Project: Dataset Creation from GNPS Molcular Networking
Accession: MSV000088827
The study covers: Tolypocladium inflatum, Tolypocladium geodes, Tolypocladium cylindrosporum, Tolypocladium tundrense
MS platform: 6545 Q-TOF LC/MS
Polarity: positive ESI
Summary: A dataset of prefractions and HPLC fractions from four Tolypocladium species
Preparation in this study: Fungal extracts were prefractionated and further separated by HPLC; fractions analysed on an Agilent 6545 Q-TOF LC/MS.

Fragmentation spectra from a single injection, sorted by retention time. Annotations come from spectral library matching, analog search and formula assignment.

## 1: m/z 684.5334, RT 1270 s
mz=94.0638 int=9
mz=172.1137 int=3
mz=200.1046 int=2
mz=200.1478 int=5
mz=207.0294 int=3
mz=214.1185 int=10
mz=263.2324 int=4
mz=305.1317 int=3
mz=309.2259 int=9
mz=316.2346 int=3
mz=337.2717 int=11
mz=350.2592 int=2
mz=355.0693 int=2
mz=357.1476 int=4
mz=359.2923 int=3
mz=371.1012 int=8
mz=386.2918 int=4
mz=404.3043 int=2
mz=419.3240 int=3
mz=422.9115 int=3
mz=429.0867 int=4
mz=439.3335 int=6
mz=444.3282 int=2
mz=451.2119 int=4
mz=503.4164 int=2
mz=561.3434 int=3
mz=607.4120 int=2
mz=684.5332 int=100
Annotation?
No annotation.

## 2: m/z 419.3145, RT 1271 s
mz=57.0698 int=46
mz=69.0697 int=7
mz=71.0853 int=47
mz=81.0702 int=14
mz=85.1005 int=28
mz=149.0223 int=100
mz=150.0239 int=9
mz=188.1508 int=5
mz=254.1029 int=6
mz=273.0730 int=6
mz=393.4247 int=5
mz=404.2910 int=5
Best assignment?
C26H42O4, [M+H]+: Diisononyl phthalate or an isomer (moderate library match). CC(C)CCCCCCOC(=O)c1ccccc1C(=O)OCCCCCCC(C)C. Belongs to Benzene and substituted derivatives.
Peaks: 149.0223 C8H5O3+; 85.1005 C6H13+; 71.0853 C5H11+; 57.0698 C4H9+

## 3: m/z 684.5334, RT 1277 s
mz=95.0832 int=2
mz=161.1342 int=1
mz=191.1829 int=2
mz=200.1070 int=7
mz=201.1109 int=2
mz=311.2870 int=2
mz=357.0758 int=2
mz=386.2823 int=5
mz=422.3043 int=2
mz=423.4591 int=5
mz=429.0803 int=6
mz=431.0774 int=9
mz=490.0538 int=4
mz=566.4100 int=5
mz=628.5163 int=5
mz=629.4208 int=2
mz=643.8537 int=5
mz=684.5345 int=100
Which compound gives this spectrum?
Not annotated.

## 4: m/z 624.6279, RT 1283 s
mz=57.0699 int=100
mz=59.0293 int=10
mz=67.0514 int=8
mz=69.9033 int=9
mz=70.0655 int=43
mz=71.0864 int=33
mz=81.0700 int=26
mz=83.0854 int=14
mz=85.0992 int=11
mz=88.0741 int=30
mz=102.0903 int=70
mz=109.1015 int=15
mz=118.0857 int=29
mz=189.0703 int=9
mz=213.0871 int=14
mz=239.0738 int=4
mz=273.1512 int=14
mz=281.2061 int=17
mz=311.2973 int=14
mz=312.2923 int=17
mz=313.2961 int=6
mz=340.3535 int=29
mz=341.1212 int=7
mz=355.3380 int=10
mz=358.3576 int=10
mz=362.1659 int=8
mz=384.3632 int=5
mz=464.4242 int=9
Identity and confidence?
Ion formula C40H82NO3+; adduct and structure open. Class: Fatty Acyls.
Possible structures for C40H81NO3 [M+H]+ (probability): 2-[2-hydroxyethyl(octadecyl)amino]ethyl octadecanoate, CCCCCCCCCCCCCCCCCCN(CCO)CCOC(=O)CCCCCCCCCCCCCCCCC, p=0.48; not listed, p=0.52
Peaks: 118.0857 C5H12NO2+; 109.1015 C8H13+; 102.0903 C5H12NO+; 83.0854 C6H11+; 81.0700 C6H9+; 71.0864 C5H11+; 70.0655 C4H8N+; 57.0699 C4H9+

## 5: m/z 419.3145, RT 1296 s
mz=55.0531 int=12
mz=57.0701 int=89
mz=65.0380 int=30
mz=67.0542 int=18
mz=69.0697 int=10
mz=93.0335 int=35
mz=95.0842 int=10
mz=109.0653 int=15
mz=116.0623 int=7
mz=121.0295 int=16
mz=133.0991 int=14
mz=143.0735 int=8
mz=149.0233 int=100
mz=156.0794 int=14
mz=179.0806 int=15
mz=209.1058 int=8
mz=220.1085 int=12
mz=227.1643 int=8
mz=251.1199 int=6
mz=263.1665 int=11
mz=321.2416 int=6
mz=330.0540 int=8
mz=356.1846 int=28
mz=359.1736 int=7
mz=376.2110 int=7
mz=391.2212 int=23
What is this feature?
Ion C26H43O4+, likely [M+H]+ of C26H42O4; structure open. Class: Benzene and substituted derivatives.
Possible structures for C26H42O4 [M+H]+ (probability): Diisononyl phthalate, CC(C)CCCCCCOC(=O)c1ccccc1C(=O)OCCCCCCC(C)C, p=0.06; Octyl decyl phthalate, CCCCCCCCCCOC(=O)c1ccccc1C(=O)OCCCCCCCC, p=0.04; not listed, p=0.90
Peaks: 321.2416 C20H33O3+ loss of C6H10O; 227.1643 C13H23O3+; 220.1085 C13H16O3+•; 149.0233 C8H5O3+; 109.0653 C7H9O+; 93.0335 C6H5O+; 69.0697 C5H9+; 67.0542 C5H7+; 65.0380 C5H5+; 57.0701 C4H9+

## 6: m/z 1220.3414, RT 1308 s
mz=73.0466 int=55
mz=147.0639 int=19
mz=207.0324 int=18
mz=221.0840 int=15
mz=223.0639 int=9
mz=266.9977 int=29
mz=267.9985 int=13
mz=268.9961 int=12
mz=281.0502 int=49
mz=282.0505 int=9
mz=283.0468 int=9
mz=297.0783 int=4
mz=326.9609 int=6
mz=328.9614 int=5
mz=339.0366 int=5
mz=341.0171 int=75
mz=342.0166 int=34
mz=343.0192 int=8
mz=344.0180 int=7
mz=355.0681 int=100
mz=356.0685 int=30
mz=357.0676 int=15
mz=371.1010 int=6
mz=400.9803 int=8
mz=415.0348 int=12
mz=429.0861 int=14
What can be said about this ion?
Unassigned.

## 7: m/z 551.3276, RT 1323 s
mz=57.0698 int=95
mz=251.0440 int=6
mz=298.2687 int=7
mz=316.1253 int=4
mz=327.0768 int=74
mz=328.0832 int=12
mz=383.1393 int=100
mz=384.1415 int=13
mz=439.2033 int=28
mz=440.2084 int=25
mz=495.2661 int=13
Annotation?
Ion formula C34H48O4P+; adduct and structure open. Class: Organic phosphoric acids and derivatives.
Peaks: 495.2661 C30H40O4P+ loss of C4H8; 440.2084 C26H33O4P+•; 439.2033 C26H32O4P+; 383.1393 C22H24O4P+; 327.0768 C18H16O4P+; 57.0698 C4H9+

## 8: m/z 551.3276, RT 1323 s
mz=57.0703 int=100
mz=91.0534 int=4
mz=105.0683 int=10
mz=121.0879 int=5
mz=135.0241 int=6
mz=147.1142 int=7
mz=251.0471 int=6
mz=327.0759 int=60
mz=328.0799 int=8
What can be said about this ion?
Ion C34H48O4P+, likely [M+H]+ of C34H47O4P; structure open. Class: Organic phosphoric acids and derivatives.
Possible structures for C34H47O4P [M+H]+ (probability): bis(2,4-ditert-butylphenyl) phenyl phosphate, CC(C)(C)c1ccc(OP(=O)(Oc2ccccc2)Oc2ccc(C(C)(C)C)cc2C(C)(C)C)c(C(C)(C)C)c1, p=0.11; not listed, p=0.89
Peaks: 327.0759 C18H16O4P+; 251.0471 C12H12O4P+; 91.0534 C7H7+; 57.0703 C4H9+

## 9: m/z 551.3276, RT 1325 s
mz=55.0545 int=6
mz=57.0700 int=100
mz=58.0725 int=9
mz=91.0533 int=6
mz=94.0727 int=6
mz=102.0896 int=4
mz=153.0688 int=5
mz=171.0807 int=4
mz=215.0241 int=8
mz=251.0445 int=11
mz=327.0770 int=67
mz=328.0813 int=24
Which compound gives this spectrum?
Ion C34H48O4P+, likely [M+H]+ of C34H47O4P; structure open. Class: Organic phosphoric acids and derivatives.
Possible structures for C34H47O4P [M+H]+ (probability): bis(2,4-ditert-butylphenyl) phenyl phosphate, CC(C)(C)c1ccc(OP(=O)(Oc2ccccc2)Oc2ccc(C(C)(C)C)cc2C(C)(C)C)c(C(C)(C)C)c1, p=0.11; not listed, p=0.89
Peaks: 327.0770 C18H16O4P+; 171.0807 C12H11O+; 153.0688 C12H9+; 91.0533 C7H7+; 57.0700 C4H9+; 55.0545 C4H7+

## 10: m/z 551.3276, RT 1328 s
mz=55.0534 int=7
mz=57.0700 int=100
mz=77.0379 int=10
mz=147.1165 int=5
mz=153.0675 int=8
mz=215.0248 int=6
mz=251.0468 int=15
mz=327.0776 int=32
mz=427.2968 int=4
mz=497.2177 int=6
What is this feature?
Ion C34H48O4P+, likely [M+H]+ of C34H47O4P; structure open. Class: Organic phosphoric acids and derivatives.
Possible structures for C34H47O4P [M+H]+ (probability): bis(2,4-ditert-butylphenyl) phenyl phosphate, CC(C)(C)c1ccc(OP(=O)(Oc2ccccc2)Oc2ccc(C(C)(C)C)cc2C(C)(C)C)c(C(C)(C)C)c1, p=0.11; not listed, p=0.89
Peaks: 327.0776 C18H16O4P+; 251.0468 C12H12O4P+; 153.0675 C5H14O3P+; 147.1165 C11H15+; 77.0379 C6H5+; 57.0700 C4H9+; 55.0534 C4H7+

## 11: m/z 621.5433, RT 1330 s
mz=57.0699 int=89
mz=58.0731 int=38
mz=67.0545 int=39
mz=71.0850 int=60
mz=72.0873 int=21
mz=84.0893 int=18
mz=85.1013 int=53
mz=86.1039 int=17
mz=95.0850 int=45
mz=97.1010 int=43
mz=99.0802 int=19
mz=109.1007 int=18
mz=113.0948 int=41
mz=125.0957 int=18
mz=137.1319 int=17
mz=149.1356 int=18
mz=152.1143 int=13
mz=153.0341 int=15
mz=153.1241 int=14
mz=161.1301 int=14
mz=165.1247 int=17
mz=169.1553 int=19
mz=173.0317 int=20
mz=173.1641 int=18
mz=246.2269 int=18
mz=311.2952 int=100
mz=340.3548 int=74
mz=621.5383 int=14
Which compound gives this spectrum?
Ion formula C39H73O5+; adduct and structure open. Class: Glycerolipids.
Peaks: 621.5383 precursor; 311.2952 C20H39O2+; 137.1319 C10H17+; 125.0957 C8H13O+; 109.1007 C8H13+; 99.0802 C6H11O+; 97.1010 C7H13+; 95.0850 C7H11+; 85.1013 C6H13+; 71.0850 C5H11+; 67.0545 C5H7+; 57.0699 C4H9+

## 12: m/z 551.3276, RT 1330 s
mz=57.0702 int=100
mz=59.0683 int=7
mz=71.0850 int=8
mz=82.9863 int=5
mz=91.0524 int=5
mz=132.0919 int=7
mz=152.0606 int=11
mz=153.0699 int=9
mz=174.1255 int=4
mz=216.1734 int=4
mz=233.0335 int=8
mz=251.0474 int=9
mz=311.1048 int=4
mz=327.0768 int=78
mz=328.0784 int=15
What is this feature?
Ion C34H48O4P+, likely [M+H]+ of C34H47O4P; structure open. Class: Organic phosphoric acids and derivatives.
Possible structures for C34H47O4P [M+H]+ (probability): bis(2,4-ditert-butylphenyl) phenyl phosphate, CC(C)(C)c1ccc(OP(=O)(Oc2ccccc2)Oc2ccc(C(C)(C)C)cc2C(C)(C)C)c(C(C)(C)C)c1, p=0.11; not listed, p=0.89
Peaks: 327.0768 C18H16O4P+; 153.0699 C12H9+; 71.0850 C5H11+; 57.0702 C4H9+

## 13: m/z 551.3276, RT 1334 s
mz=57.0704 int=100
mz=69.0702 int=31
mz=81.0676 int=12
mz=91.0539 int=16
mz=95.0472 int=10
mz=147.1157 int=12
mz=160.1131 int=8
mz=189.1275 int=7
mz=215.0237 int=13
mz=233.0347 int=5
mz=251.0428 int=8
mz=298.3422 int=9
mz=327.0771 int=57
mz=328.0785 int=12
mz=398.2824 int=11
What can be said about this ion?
Ion C34H48O4P+, likely [M+H]+ of C34H47O4P; structure open. Class: Organic phosphoric acids and derivatives.
Possible structures for C34H47O4P [M+H]+ (probability): bis(2,4-ditert-butylphenyl) phenyl phosphate, CC(C)(C)c1ccc(OP(=O)(Oc2ccccc2)Oc2ccc(C(C)(C)C)cc2C(C)(C)C)c(C(C)(C)C)c1, p=0.11; not listed, p=0.89
Peaks: 327.0771 C18H16O4P+; 233.0347 C12H10O3P+; 189.1275 C13H17O+; 147.1157 C11H15+; 91.0539 C7H7+; 69.0702 C5H9+; 57.0704 C4H9+

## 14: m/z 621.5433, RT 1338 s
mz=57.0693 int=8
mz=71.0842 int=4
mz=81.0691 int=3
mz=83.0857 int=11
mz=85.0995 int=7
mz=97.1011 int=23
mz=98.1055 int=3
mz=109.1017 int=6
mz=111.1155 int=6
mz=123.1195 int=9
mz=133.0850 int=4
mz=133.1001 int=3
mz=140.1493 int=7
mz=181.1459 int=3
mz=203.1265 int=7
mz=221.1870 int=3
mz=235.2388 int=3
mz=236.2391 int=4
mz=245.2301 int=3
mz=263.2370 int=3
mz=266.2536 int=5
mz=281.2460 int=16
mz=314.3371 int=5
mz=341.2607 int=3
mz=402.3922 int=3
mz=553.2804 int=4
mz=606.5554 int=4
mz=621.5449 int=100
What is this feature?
Ion formula C39H73O5+; adduct and structure open. Class: Glycerolipids.
Peaks: 621.5449 precursor; 281.2460 C18H33O2+; 263.2370 C18H31O+; 203.1265 C10H19O4+; 133.1001 C10H13+; 109.1017 C8H13+; 97.1011 C7H13+; 83.0857 C6H11+; 81.0691 C6H9+; 57.0693 C4H9+

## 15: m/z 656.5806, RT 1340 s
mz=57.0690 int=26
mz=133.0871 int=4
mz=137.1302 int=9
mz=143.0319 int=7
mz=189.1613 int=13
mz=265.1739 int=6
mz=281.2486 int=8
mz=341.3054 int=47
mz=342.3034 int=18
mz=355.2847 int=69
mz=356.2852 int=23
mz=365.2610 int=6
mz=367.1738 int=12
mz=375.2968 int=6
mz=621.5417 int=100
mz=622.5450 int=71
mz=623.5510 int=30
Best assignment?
Ion formula C39H78NO6+; adduct and structure open. Class: Glycerolipids.
Peaks: 621.5417 C39H73O5+ loss of H2O + NH3; 355.2847 C21H39O4+; 341.3054 C21H41O3+; 281.2486 C18H33O2+; 57.0690 C4H9+

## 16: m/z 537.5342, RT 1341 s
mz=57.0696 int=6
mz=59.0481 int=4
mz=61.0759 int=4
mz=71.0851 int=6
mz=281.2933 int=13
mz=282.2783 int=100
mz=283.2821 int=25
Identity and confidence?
Ion C34H69N2O2+, likely [M+H]+ of C34H68N2O2; structure open.
Possible structures for C34H68N2O2 [M+H]+ (probability): N-[2-(hexadecanoylamino)ethyl]hexadecanamide, CCCCCCCCCCCCCCCC(=O)NCCNC(=O)CCCCCCCCCCCCCCC, p=0.50; not listed, p=0.50
Peaks: 282.2783 C18H36NO+; 281.2933 C18H37N2+; 71.0851 C5H11+; 61.0759 C2H9N2+; 59.0481 C3H7O+; 57.0696 C4H9+

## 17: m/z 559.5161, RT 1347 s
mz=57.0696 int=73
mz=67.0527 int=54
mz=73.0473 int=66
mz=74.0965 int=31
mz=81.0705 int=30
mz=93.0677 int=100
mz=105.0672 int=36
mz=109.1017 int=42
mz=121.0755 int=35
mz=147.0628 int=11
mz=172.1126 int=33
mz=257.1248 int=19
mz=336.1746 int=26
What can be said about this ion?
Ion C34H68N2NaO2+, likely [M+Na]+ of C34H68N2O2; structure open. This ion alone may not settle the call.
Peaks: 121.0755 C7H9N2+; 109.1017 C8H13+; 81.0705 C6H9+; 74.0965 C4H12N+; 57.0696 C4H9+

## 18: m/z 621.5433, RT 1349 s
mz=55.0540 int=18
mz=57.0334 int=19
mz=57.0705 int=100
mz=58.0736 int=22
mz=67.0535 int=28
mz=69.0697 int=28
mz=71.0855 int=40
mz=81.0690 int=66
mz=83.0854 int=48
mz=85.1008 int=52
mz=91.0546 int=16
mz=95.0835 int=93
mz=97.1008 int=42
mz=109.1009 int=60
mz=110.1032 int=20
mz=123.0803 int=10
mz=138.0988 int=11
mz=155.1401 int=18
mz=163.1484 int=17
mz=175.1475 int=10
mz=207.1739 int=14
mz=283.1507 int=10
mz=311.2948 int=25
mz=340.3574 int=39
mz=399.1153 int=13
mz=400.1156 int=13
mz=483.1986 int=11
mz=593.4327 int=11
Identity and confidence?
Ion formula C39H73O5+; adduct and structure open. Class: Glycerolipids.
Peaks: 311.2948 C20H39O2+; 207.1739 C14H23O+; 175.1475 C13H19+; 163.1484 C12H19+; 123.0803 C8H11O+; 109.1009 C8H13+; 97.1008 C7H13+; 91.0546 C7H7+; 85.1008 C6H13+; 83.0854 C6H11+; 81.0690 C6H9+; 71.0855 C5H11+; 69.0697 C5H9+; 67.0535 C5H7+; 57.0705 C4H9+; 57.0334 C3H5O+; 55.0540 C4H7+

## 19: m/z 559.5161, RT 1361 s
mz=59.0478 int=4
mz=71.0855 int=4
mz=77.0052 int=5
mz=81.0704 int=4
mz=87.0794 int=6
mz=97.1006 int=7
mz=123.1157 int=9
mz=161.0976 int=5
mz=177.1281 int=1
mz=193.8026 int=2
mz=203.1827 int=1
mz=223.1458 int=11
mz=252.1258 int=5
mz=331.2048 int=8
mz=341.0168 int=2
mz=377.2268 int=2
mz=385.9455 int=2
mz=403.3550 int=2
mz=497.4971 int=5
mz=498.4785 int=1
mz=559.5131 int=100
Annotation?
Ion C34H68N2NaO2+, likely [M+Na]+ of C34H68N2O2; structure open. This ion alone may not settle the call.
Peaks: 559.5131 precursor; 403.3550 C25H48NaO2+; 177.1281 C12H17O+; 123.1157 C9H15+; 97.1006 C7H13+; 87.0794 C5H11O+; 81.0704 C6H9+; 71.0855 C5H11+

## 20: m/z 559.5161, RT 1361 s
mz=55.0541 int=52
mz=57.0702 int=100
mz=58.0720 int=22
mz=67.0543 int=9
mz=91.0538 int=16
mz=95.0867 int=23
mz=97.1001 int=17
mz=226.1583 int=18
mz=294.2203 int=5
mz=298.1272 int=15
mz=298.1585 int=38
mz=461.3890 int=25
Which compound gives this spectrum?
Ion C34H68N2NaO2+, likely [M+Na]+ of C34H68N2O2; structure open. This ion alone may not settle the call.
Peaks: 97.1001 C7H13+; 91.0538 C7H7+; 67.0543 C5H7+; 57.0702 C4H9+; 55.0541 C4H7+

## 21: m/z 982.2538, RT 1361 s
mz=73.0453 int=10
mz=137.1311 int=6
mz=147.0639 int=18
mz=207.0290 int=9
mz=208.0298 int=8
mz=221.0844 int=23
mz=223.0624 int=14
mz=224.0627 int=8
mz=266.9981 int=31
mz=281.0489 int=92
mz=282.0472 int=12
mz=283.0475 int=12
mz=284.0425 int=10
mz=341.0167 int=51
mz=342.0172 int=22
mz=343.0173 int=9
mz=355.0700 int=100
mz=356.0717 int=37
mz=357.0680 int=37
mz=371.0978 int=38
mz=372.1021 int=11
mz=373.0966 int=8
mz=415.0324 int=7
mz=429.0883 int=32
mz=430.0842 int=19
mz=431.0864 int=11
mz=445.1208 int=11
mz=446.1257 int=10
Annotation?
No annotation.

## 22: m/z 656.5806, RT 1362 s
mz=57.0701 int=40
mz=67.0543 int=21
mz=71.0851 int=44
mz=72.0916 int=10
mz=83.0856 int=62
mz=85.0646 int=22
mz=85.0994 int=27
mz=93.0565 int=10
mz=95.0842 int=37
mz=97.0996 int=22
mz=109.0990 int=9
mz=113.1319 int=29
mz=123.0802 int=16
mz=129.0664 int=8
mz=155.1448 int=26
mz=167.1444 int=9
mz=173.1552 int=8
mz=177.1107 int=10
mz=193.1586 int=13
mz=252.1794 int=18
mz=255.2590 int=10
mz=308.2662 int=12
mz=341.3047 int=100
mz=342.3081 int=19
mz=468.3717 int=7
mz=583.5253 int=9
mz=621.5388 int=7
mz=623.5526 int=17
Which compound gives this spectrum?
Ion formula C39H78NO6+; adduct and structure open.
Peaks: 583.5253 C36H71O5+ loss of C3H7NO; 341.3047 C21H41O3+; 252.1794 C11H26NO5+; 193.1586 C13H21O+; 123.0802 C8H11O+; 113.1319 C8H17+; 85.0646 C5H9O+; 83.0856 C6H11+; 71.0851 C5H11+; 67.0543 C5H7+; 57.0701 C4H9+
